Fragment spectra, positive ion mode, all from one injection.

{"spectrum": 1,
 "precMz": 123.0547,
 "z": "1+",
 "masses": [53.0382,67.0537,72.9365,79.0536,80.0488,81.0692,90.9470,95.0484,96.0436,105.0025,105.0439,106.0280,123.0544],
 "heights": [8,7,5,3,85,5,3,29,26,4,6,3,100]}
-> C6H6N2O, [M+H]+: Nicotinamide or an isomer (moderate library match). NC(=O)c1cccnc1 The spectrum does not separate it from Isonicotinamide (NC(=O)c1ccncc1). Retention 3.6 min.

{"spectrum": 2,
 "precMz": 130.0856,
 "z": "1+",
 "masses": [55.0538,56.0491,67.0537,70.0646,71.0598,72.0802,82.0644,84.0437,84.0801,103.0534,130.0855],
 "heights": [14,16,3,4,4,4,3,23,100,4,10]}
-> Fragment formulas: 84.0801 C5H10N+, 84.0437 C4H6NO+, 56.0491 C3H6N+, 55.0538 C4H7+. The ion is C6H12NO2+. Retention 3.7 min.

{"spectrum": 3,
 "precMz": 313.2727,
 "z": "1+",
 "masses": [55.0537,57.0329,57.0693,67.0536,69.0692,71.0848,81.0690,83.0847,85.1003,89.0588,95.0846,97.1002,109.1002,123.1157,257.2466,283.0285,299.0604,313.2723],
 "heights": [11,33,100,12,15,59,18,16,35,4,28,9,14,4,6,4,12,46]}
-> [M+H-H2O]+ of MG 16:0, C19H38O4. Retention 3.7 min.

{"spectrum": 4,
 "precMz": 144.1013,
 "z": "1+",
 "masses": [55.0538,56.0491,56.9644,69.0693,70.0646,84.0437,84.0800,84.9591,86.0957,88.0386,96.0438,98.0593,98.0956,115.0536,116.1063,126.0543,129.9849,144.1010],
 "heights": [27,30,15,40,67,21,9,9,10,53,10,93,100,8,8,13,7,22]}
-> Peaks explained: 98.0956 C6H12N+, 98.0593 C5H8NO+, 70.0646 C4H8N+. The ion is C7H14NO2+. Retention 3.7 min.

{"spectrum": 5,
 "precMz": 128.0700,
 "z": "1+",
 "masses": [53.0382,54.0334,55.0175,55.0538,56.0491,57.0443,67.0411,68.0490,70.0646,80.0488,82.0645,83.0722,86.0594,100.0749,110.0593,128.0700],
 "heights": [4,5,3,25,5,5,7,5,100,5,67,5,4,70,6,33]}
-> Fragments: 110.0593 C6H8NO+, 100.0749 C5H10NO+, 82.0645 C5H8N+, 70.0646 C4H8N+, 56.0491 C3H6N+, 55.0538 C4H7+. The ion is C6H10NO2+. Retention 3.7 min.

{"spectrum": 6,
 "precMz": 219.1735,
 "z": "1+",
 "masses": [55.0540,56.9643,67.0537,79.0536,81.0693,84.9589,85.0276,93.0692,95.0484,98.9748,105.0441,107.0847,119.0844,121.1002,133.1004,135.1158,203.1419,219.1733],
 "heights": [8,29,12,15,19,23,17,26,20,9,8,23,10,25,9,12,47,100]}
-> Fragment formulas: 203.1419 C14H19O+, 121.1002 C9H13+, 107.0847 C8H11+, 93.0692 C7H9+. The ion is C15H23O+. Retention 3.7 min.
Possible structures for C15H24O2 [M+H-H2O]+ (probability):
- 3,5-Di-tert-butyl-4-hydroxybenzyl alcohol, CC(C)(C)c1cc(CO)cc(C(C)(C)C)c1O 0.28
- other 0.72

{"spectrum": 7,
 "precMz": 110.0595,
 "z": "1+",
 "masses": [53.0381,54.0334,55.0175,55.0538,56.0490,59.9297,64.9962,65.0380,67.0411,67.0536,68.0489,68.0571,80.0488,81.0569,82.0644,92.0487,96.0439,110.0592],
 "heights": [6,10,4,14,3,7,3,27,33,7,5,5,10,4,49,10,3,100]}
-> Assigned ions: 82.0644 C5H8N+, 80.0488 C5H6N+, 65.0380 C5H5+, 55.0538 C4H7+. Likely formula C6H7NO ([M+H]+, ion C6H8NO+). Retention 3.7 min.

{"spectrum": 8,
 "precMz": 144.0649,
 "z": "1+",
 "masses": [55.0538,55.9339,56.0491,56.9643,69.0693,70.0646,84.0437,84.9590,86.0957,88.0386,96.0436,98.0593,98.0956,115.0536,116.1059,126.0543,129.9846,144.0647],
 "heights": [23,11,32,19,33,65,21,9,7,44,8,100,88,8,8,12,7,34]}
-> The ion is C6H10NO3+. Retention 3.7 min.

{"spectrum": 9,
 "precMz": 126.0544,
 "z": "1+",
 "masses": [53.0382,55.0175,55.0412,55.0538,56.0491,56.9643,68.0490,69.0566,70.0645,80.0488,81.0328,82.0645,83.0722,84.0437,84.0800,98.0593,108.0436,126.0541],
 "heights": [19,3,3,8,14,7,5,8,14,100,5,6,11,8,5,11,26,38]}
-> Peaks explained: 108.0436 C6H6NO+, 80.0488 C5H6N+. Likely formula C6H7NO2 ([M+H]+, ion C6H8NO2+). Retention 3.7 min.
Possible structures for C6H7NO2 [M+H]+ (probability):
- 4-Aminocatechol, Nc1ccc(O)c(O)c1 0.12
- 4-iminocyclohexa-1,5-diene-1,3-diol, N=C1C=CC(O)=CC1O 0.04
- 3-aminobenzene-1,2-diol, Nc1cccc(O)c1O 0.03
- other 0.81

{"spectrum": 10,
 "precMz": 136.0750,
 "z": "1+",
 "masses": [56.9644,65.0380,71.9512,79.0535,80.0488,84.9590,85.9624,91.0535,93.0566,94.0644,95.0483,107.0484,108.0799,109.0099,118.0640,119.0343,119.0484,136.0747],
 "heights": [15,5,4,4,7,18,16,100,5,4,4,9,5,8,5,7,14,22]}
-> Peaks explained: 119.0484 C8H7O+, 107.0484 C7H7O+, 91.0535 C7H7+, 80.0488 C5H6N+. The ion is C8H10NO+. May be an in-source fragment. Retention 3.8 min.

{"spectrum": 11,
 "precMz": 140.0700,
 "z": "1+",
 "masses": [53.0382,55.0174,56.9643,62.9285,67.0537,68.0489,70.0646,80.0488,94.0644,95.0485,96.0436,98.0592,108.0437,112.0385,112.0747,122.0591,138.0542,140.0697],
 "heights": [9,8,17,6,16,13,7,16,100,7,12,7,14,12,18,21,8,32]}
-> The ion is C7H10NO2+. Retention 3.8 min.
Possible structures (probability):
- deferiprone, Cc1c(O)c(=O)ccn1C as [M+H]+ 0.07
- 5-(hydroxymethyl)-1-methylpyrrole-2-carbaldehyde, Cn1c(C=O)ccc1CO as [M+H]+ 0.06
- 1,4-dimethylpyridin-1-ium-2,3-diol, Cc1cc[n+](C)c(O)c1O as [M+H]+ 0.03
- other 0.84

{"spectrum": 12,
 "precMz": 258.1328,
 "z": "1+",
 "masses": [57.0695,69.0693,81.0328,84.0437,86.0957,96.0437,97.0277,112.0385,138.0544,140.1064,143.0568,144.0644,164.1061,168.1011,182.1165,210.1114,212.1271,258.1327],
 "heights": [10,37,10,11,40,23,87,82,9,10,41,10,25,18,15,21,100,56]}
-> Main product ions: 212.1271 C11H18NO3+, 97.0277 C5H5O2+. The ion is C12H20NO5+. Retention 3.8 min.

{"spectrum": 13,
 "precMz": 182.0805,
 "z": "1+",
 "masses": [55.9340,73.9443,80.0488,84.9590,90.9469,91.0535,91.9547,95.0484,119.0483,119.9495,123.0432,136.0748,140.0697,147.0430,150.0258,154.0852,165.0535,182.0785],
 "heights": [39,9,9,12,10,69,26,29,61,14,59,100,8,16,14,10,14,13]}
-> Losses: CH2O2 (formic acid (or H2O + CO)) to 136.0748. Characteristic ions: 136.0748 tyrosine immonium, 91.0535 benzyl/tropylium. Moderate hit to Tyrosine, O=C(O)C(N)Cc1ccc(O)cc1; C9H11NO3 as [M+H]+. The formula is firmer than the structure. Retention 3.8 min.

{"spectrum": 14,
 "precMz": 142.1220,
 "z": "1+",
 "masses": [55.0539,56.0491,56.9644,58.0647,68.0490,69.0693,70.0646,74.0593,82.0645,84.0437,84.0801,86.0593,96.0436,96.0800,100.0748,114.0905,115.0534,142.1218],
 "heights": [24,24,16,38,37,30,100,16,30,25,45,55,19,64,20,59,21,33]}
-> Assigned ions: 96.0800 C6H10N+, 70.0646 C4H8N+. The ion is C8H16NO+. Retention 3.8 min.

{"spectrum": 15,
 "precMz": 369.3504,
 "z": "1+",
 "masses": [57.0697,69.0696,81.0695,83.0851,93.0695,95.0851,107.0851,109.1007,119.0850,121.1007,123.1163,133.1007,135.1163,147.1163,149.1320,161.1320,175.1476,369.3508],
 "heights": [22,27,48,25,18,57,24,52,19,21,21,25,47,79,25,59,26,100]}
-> Assigned ions: 161.1320 C12H17+, 147.1163 C11H15+, 95.0851 C7H11+. The ion is C27H45+. Retention 3.8 min.
Possible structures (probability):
- Cholestan-3-One, CC(C)CCCC(C)C1CCC2C3CCC4CC(=O)CCC4(C)C3CCC12C as [M+H-H2O]+ 0.18
- 5-beta-cholestan-3-beta,6-beta-diol, CC(C)CCCC(C)C1CCC2C3CC(O)C4CC(O)CCC4(C)C3CCC12C as [M+H-2H2O]+ 0.07
- 5beta-cholestane-3alpha,7alpha-diol, CC(C)CCCC(C)C1CCC2C3C(O)CC4CC(O)CCC4(C)C3CCC12C as [M+H-2H2O]+ 0.06
- 5alpha-Hydroxycholesterol, CC(C)CCCC(C)C1CCC2C3CCC4(O)CC(O)CCC4(C)C3CCC12C as [M+H-2H2O]+ 0.06
- CC(C)CCCC(C)C1CCC2C3CCC4CC(O)CC(O)C4(C)C3CCC12C as [M+H-2H2O]+ 0.05
- other 0.58

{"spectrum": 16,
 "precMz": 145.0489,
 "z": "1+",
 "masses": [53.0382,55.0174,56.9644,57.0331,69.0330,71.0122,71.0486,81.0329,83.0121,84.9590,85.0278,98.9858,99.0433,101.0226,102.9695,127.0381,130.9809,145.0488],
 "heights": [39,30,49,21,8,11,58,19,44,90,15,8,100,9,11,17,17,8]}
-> Assigned ions: 99.0433 C5H7O2+, 83.0121 C4H3O2+, 71.0486 C4H7O+, 53.0382 C4H5+. The ion is C6H9O4+. Retention 3.8 min.

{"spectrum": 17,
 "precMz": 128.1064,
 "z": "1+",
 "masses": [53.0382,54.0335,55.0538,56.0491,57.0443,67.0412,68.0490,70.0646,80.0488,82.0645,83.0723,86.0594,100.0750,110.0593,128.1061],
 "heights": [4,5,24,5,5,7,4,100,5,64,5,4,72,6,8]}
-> Assigned ions: 100.0750 C5H10NO+, 70.0646 C4H8N+. The ion is C7H14NO+. Retention 3.8 min.

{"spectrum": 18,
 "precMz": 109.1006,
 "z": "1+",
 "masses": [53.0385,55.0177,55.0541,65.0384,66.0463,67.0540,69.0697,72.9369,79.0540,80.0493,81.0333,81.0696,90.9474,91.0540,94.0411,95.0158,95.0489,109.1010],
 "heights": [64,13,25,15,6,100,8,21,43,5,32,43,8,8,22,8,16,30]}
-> Assigned ions: 79.0540 C6H7+, 67.0540 C5H7+, 53.0385 C4H5+. The ion is C8H13+. Retention 3.8 min.

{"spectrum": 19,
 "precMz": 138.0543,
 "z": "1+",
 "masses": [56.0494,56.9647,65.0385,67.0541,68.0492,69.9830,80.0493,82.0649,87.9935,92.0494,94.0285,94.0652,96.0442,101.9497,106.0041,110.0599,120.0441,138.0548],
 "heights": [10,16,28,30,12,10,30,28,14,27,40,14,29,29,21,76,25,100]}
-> Main product ions: 110.0599 C6H8NO+, 94.0285 C5H4NO+. The ion is C7H8NO2+. Retention 3.8 min.

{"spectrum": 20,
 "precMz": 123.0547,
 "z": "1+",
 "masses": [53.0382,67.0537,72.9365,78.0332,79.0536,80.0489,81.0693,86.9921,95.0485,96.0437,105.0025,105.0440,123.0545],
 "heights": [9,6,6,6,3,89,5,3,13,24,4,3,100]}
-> Losses: CHN (hydrogen cyanide) to 96.0437, CHNO (isocyanic acid) to 80.0489. Tentative: Nicotinamide (C6H6N2O, [M+H]+), NC(=O)c1cccnc1, or a close isomer. Could also be Isonicotinamide (NC(=O)c1ccncc1). Retention 3.8 min.

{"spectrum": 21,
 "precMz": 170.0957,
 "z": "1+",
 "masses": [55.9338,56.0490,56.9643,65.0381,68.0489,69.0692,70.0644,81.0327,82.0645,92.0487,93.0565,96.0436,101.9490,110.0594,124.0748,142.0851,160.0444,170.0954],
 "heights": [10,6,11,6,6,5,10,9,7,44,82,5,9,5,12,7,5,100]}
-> Fragments: 92.0487 C6H6N+, 82.0645 C5H8N+, 70.0644 C4H8N+, 56.0490 C3H6N+. The ion is C12H12N+. Class: Benzene and substituted derivatives. Retention 3.8 min.

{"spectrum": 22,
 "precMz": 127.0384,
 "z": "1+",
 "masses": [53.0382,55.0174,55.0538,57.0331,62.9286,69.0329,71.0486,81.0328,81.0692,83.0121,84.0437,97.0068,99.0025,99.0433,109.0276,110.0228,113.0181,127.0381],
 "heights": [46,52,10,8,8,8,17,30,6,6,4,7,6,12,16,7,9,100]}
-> The ion is C6H7O3+. Retention 3.8 min.

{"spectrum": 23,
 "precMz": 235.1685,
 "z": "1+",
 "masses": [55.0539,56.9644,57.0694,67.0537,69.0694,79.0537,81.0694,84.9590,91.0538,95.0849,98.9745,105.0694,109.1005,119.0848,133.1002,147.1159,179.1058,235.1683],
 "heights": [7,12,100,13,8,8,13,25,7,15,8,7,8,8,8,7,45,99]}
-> Fragments: 179.1058 C11H15O2+, 95.0849 C7H11+, 57.0694 C4H9+. The ion is C15H23O2+. May be an in-source fragment. Retention 3.8 min.

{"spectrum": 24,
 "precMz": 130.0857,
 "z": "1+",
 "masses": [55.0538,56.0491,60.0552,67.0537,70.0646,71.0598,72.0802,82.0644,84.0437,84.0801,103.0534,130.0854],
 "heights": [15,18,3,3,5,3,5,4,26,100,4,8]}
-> Peaks explained: 84.0801 C5H10N+, 84.0437 C4H6NO+, 56.0491 C3H6N+. The ion is C6H12NO2+. Retention 3.8 min.

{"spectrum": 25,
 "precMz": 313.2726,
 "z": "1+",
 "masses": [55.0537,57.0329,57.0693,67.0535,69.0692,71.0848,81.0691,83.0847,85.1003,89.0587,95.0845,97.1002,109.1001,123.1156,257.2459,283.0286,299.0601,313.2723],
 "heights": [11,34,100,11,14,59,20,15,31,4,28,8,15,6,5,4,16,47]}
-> [M+H-H2O]+ of MG 16:0, C19H38O4. Retention 3.9 min.

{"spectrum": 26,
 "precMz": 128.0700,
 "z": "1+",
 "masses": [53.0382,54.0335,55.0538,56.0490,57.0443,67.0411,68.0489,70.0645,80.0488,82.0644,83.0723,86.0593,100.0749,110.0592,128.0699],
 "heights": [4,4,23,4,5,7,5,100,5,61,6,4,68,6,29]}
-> Fragments: 110.0592 C6H8NO+, 100.0749 C5H10NO+, 82.0644 C5H8N+, 70.0645 C4H8N+, 68.0489 C4H6N+, 55.0538 C4H7+. The ion is C6H10NO2+. Retention 3.9 min.

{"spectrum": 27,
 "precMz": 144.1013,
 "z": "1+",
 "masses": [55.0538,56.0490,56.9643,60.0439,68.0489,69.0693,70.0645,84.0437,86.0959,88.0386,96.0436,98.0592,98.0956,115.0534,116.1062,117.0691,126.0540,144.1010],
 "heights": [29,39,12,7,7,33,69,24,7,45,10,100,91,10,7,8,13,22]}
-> Peaks explained: 98.0956 C6H12N+, 98.0592 C5H8NO+, 70.0645 C4H8N+. The ion is C7H14NO2+. Retention 3.9 min.

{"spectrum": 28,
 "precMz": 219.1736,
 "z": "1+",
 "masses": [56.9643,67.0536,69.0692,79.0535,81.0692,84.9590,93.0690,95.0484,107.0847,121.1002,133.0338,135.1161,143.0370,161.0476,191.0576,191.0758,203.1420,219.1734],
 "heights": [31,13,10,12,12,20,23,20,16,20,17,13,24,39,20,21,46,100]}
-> Peaks explained: 203.1420 C14H19O+, 135.1161 C10H15+, 121.1002 C9H13+, 107.0847 C8H11+, 95.0484 C6H7O+, 93.0690 C7H9+. The ion is C15H23O+. Retention 3.9 min.
Possible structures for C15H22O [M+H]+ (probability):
- beta-Sinensal, C=CC(=C)CCC=C(C)CCC=C(C)C=O 0.07
- Muurolladie-3-One, CC1=CC2C(CC1=O)C(C)=CCC2C(C)C 0.03
- other 0.90

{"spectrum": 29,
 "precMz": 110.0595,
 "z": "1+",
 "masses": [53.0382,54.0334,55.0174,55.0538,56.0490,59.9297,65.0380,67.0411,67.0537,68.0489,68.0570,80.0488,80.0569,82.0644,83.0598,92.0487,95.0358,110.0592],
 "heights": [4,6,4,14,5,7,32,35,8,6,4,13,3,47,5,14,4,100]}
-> Assigned ions: 82.0644 C5H8N+, 65.0380 C5H5+, 55.0538 C4H7+. The ion is C6H8NO+. Retention 3.9 min.

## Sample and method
Species: Homo sapiens
MS platform: Orbitrap Fusion Lumos
Method: C18 HSS T3, positive mode
Group: suite 1 material B
Material: plasma (NIST RM 8231 suite)
Extract: cold ethanol protein precipitation
Data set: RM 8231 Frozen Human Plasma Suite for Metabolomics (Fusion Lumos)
